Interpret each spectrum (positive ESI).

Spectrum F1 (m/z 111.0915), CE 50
s (> 30 %): 111.092 [C6H11N2+ precursor]. m (5–30 %): 70.065 [C4H8N+ (C2H3N lost)]. w (≤ 5 %): 71.087 61.039 70.934.
What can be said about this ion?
Ion formula C6H11N2+; adduct and structure open. Elutes at 0.0 min.

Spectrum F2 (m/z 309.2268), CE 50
s (> 30 %): 59.049 [C3H7O+]. m (5–30 %): 57.034 [C3H5O+]. w (≤ 5 %): 117.091 189.976.
Which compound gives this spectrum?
Ion C15H33O6+, likely [M+H]+ of C15H32O6; structure open. Class: Organooxygen compounds. Elutes at 0.8 min.
Possible structures for C15H32O6 [M+H]+ (probability): 28% PPG (5), CC(O)COC(C)COC(C)COC(C)COC(C)CO; 8% CC(O)COCC(C)OC(C)COCC(C)OC(C)CO; 4% CC(O)COC(C)COCC(C)OCC(C)OCC(C)O; 3% OCCCOCCCOCCCOCCCOCCCO; 57% something else

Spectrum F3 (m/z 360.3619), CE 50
s (> 30 %): 91.054 [C7H7+] 58.065 [C3H8N+] 360.363 [C25H46N+ precursor] 286.134. m (5–30 %): 172.023.
Identity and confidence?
Ion formula C25H46N+; adduct and structure open. Elutes at 0.6 min.

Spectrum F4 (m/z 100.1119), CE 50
s (> 30 %): 100.112 [C6H14N+ precursor] 55.054 [C4H7+ (C2H7N lost)] 83.086 [C6H11+ (NH3 lost)]. m (5–30 %): 83.046 43.038.
Identity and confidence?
Ion formula C6H14N+; adduct and structure open. Class: Organonitrogen compounds. Elutes at 0.5 min.

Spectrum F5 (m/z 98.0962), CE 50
s (> 30 %): 57.070 [C4H9+ (C2H3N lost)]. m (5–30 %): 41.039 [C3H5+ (C3H7N lost)].
Annotation?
Ion formula C6H12N+; adduct and structure open. Elutes at 0.8 min.

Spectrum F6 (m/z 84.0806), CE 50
s (> 30 %): 42.034 [C2H4N+ (C3H6 lost)]. m (5–30 %): 43.946 73.055 65.881.
What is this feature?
Ion formula C5H10N+; adduct and structure open. Possibly formed in the source. Elutes at 0.4 min.

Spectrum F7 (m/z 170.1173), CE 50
s (> 30 %): 107.086 [C8H11+ (CH5NO2 lost)] 55.054 [C4H7+] 116.088 93.071.
What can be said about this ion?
Ion formula C9H16NO2+; adduct and structure open. Elutes at 0.1 min.
Possible structures for C9H12O2 [M+NH4]+ (probability): 10% 3-methylidene-3a,4,5,6,7,7a-hexahydro-1-benzofuran-2-one, C=C1C(=O)OC2CCCCC12; 90% something else

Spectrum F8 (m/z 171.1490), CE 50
s (> 30 %): 46.065 [C2H8N+] 72.044 [C3H6NO+ (C6H13N lost)] 89.071 [C3H9N2O+ (C6H10 lost)] 171.149 [C9H19N2O+ precursor] 55.054 [C4H7+]. m (5–30 %): 83.086 [C6H11+ (C3H8N2O lost)] 89.922 50.923 101.015 50.001 90.123.
What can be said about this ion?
Best structure, with high confidence: 3-Cyclohexyl-1,1-dimethylurea, CN(C)C(=O)NC1CCCCC1 (C9H18N2O, [M+H]+). Class: Organic carbonic acids and derivatives. Elutes at 0.1 min.
Possible structures for C9H18N2O [M+H]+ (probability): 90% 3-Cyclohexyl-1,1-dimethylurea, CN(C)C(=O)NC1CCCCC1; 10% something else

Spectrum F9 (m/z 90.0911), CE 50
s (> 30 %): 44.049 [C2H6N+ (C2H6O lost)] 72.081 [C4H10N+ (H2O lost)]. m (5–30 %): 90.091 [C4H12NO+ precursor] 70.065.
What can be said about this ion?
Ion C4H12NO+, likely [M+H]+ of C4H11NO; structure open. Elutes at 0.5 min.
Possible structures for C4H11NO [M+H]+ (probability): 33% Dimethylethanolamine, CN(C)CCO; 27% 2-(ethylamino)ethanol, CCNCCO; 40% something else

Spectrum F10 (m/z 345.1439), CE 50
s (> 30 %): 253.097 [C15H13N2O2+ (C3H8O3 lost)] 285.123 [C16H17N2O3+ (C2H4O2 lost)] 271.107 [C15H15N2O3+ (C3H6O2 lost)] 295.107 [C17H15N2O3+ (CH6O2 lost)] 225.102 [C14H13N2O+]. m (5–30 %): 197.108 [C13H13N2+] 227.118 [C14H15N2O+] 270.100 [C15H14N2O3+•] 256.085 [C14H12N2O3+•] 224.093 269.128 [C16H17N2O2+ (C2H4O3 lost)] 182.083 267.113 [C16H15N2O2+ (C2H6O3 lost)] 210.079 [C13H10N2O+•] 183.779 170.098.
What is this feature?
Ion C18H21N2O5+, likely [M+H]+ of C18H20N2O5; structure open. Elutes at 0.8 min.

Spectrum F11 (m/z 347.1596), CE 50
s (> 30 %): 255.112 [C15H15N2O2+ (C3H8O3 lost)] 283.108 [C16H15N2O3+ (C2H8O2 lost)] 241.097 [C14H13N2O2+]. m (5–30 %): 240.090 [C14H12N2O2+•] 269.129 [C16H17N2O2+ (C2H6O3 lost)] 227.118 [C14H15N2O+] 226.074 [C13H10N2O2+•] 315.135 239.082 210.092 [C14H12NO+] 213.102 [C13H13N2O+] 199.121 253.097 [C15H13N2O2+ (C3H10O3 lost)] 211.087 [C13H11N2O+] 212.092 [C10H14NO4+] 274.033 202.119.
Best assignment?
Ion C18H23N2O5+, likely [M+H]+ of C18H22N2O5; structure open. Elutes at 0.8 min.

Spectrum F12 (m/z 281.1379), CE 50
s (> 30 %): 107.085 [C8H11+] 135.080 [C9H11O+] 69.033 [C4H5O+]. m (5–30 %): 57.034 [C3H5O+] 85.028 [C4H5O2+] 61.028 [C2H5O2+] 83.049 [C5H7O+] 91.054 [C7H7+] 55.054 [C4H7+] 105.070 [C8H9+] 119.086 [C9H11+] 111.044 [C6H7O2+] 73.028 [C3H5O2+] 129.055 [C6H9O3+] 81.034 [C5H5O+] 91.039 [C3H7O3+] 79.054 [C6H7+]. w (≤ 5 %): 109.064 [C7H9O+] 59.049 [C3H7O+] 183.039.
What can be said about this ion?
Ion formula C15H21O5+; adduct and structure open. Elutes at 0.8 min.
Possible structures for C15H22O6 [M+H-H2O]+ (probability): 27% Cc1ccc(C2OC(CO)C(O)C(C(O)CO)O2)cc1C; 9% Cc1ccc(C2OCC(O)C(C(O)C(O)CO)O2)cc1C; 7% Cc1ccc(C2OCC(O)C(C(O)C(O)CO)O2)c(C)c1; 57% something else

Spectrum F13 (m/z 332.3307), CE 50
s (> 30 %): 91.054 [C7H7+] 332.331 [C23H42N+ precursor] 58.065 [C3H8N+]. m (5–30 %): 240.269 [C16H34N+ (C7H8 lost)]. w (≤ 5 %): 240.300.
Best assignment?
[M]+ of C23H42N: Benzyl-dimethyl-tetradecylammonium, CCCCCCCCCCCCCC[N+](C)(C)Cc1ccccc1, or an isomer much like it. Elutes at 0.8 min.
Possible structures for C23H42N [M]+ (probability): 97% Benzyl-dimethyl-tetradecylammonium, CCCCCCCCCCCCCC[N+](C)(C)Cc1ccccc1; 3% something else

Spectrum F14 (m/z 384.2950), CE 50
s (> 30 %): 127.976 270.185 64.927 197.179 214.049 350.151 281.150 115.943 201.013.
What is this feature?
Not annotated. Elutes at 0.5 min.

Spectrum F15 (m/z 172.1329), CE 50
s (> 30 %): 67.054 [C5H7+] 109.101 [C8H13+ (CH5NO2 lost)]. m (5–30 %): 91.958 131.867.
Which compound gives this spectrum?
Ion formula C9H18NO2+; adduct and structure open. Elutes at 0.1 min.

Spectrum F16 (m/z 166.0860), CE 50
s (> 30 %): 166.086 [C9H12NO2+ precursor] 123.068 [C7H9NO+•]. m (5–30 %): 151.063 [C8H9NO2+•] 94.065 [C6H8N+ (C3H4O2 lost)] 95.073 80.049 [C5H6N+ (C4H6O2 lost)] 79.054 [C6H7+ (C3H5NO2 lost)]. w (≤ 5 %): 106.065 [C7H8N+ (C2H4O2 lost)] 122.060 [C7H8NO+ (C2H4O lost)] 138.091 [C8H12NO+ (CO lost)] 108.045 [C6H6NO+ (C3H6O lost)] 120.081 [C8H10N+ (CH2O2 lost)] 91.054 [C7H7+ (C2H5NO2 lost)] 124.076 [C7H10NO+ (C2H2O lost)] 110.097 82.065 134.060 148.075 78.046 107.073 67.042 108.081.
What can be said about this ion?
Ion formula C9H12NO2+; adduct and structure open. Elutes at 0.8 min.

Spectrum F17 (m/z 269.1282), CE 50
s (> 30 %): 254.105 [C15H14N2O2+•] 239.082 [C14H11N2O2+ (C2H6 lost)] 225.102 [C14H13N2O+ (C2H4O lost)] 269.130 [C16H17N2O2+ precursor] 226.110 [C14H14N2O+•] 253.098 [C15H13N2O2+ (CH4 lost)] 211.087 [C13H11N2O+ (C3H6O lost)]. m (5–30 %): 197.107 [C13H13N2+ (C3H4O2 lost)] 181.090 224.107 [C15H14NO+ (CH3NO lost)] 183.091 [C12H11N2+ (C4H6O2 lost)] 106.065 [C7H8N+] 209.084 [C14H11NO+•] 241.133 [C15H17N2O+ (CO lost)] 196.114 74.065 58.967 150.107 204.210.
Identity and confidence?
Ion C16H17N2O2+, likely [M+H]+ of C16H16N2O2; structure open. Elutes at 0.8 min.
Possible structures for C16H16N2O2 [M+H]+ (probability): 24% C=C1C=C(C)c2cc3c(C)cc(O)nc3c(O)c2N1C; 9% CC1=C(C)CC2=C(C1)C(=O)c1nc(C)c(C)nc1C2=O; 3% CC1(C)C(=O)Nc2cc3c4c([nH]c3cc21)C(=O)CCC4 (in silico); 64% something else

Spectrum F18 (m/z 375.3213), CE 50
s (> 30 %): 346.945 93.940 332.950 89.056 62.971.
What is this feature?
Unassigned. Elutes at 0.2 min.

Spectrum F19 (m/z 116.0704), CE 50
s (> 30 %): 70.065 [C4H8N+ pyrrolinium (proline/pyrrolidine immonium)] 116.071 [C5H10NO2+ precursor]. m (5–30 %): 72.081 [C4H10N+ (CO2 lost)].
What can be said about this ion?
Best structure, with high confidence: Proline, O=C(O)C1CCCN1 (C5H9NO2, [M+H]+). Class: Carboxylic acids and derivatives. Elutes at 0.5 min.
Possible structures for C5H9NO2 [M+H]+ (probability): 96% Proline, O=C(O)C1CCCN1; 4% something else

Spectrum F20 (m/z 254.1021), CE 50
s (> 30 %): 194.081 [C10H12NO3+ (C2H4O2 lost)] 166.086 [C9H12NO2+ (C3H4O3 lost)] 180.065 [C9H10NO3+ (C3H6O2 lost)] 162.055 [C9H8NO2+ (C3H8O3 lost)] 106.065 [C7H8N+] 254.102 [C12H16NO5+ precursor]. m (5–30 %): 222.075 [C11H12NO4+ (CH4O lost)] 134.060 [C8H8NO+] 164.070 [C9H10NO2+ (C3H6O3 lost)].
Which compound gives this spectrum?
Ion formula C12H16NO5+; adduct and structure open. Elutes at 0.8 min.

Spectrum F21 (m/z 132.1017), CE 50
s (> 30 %): 86.096 [C5H12N+ (CH2O2 lost)]. m (5–30 %): 69.070 [C5H9+ (CH5NO2 lost)] 116.939 120.081 77.072.
What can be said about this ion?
Ion C6H14NO2+, likely [M+H]+ of C6H13NO2; structure open. Elutes at 0.5 min.
Possible structures for C6H13NO2 [M+H]+ (probability): 30% Norleucine, CCCCC(N)C(=O)O; 8% Leucine, CC(C)CC(N)C(=O)O; 62% something else

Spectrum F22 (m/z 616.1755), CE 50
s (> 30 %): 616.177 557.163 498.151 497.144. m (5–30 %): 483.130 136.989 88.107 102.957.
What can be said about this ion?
No confident match or formula. Elutes at 0.3 min.

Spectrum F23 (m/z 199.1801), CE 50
s (> 30 %): 74.096 [C4H12N+]. m (5–30 %): 100.076 [C5H10NO+ (C6H13N lost)] 55.054 [C4H7+] 129.115 199.180 [C11H23N2O+ precursor] 150.917.
Best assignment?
Ion C11H23N2O+, likely [M+H]+ of C11H22N2O; structure open. Elutes at 0.3 min.
Possible structures for C11H22N2O [M+H]+ (probability): 47% 3-cyclohexyl-1,1-diethylurea, CCN(CC)C(=O)NC1CCCCC1; 53% something else

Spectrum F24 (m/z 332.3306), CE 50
s (> 30 %): 91.054 [C7H7+] 332.331 [C23H42N+ precursor] 58.065 [C3H8N+]. m (5–30 %): 240.268 [C16H34N+ (C7H8 lost)].
What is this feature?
[M]+ of C23H42N: Benzyl-dimethyl-tetradecylammonium, CCCCCCCCCCCCCC[N+](C)(C)Cc1ccccc1, or an isomer much like it. Elutes at 0.2 min.
Possible structures for C23H42N [M]+ (probability): 97% Benzyl-dimethyl-tetradecylammonium, CCCCCCCCCCCCCC[N+](C)(C)Cc1ccccc1; 3% something else

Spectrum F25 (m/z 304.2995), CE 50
s (> 30 %): 91.054 [C7H7+] 304.300 [C21H38N+ precursor] 58.065 [C3H8N+]. m (5–30 %): 212.237 [C14H30N+ (C7H8 lost)]. w (≤ 5 %): 81.018 245.094.
Best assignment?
Ion formula C21H38N+; adduct and structure open. Elutes at 0.1 min.

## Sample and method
Sample origin: Homo sapiens (uninfected)
Acquired on: Thermo Orbitrap Exploris 240
Treatment: vehicle (DMSO)
Health: uninfected
Material: red blood cells
Time: 12 h
This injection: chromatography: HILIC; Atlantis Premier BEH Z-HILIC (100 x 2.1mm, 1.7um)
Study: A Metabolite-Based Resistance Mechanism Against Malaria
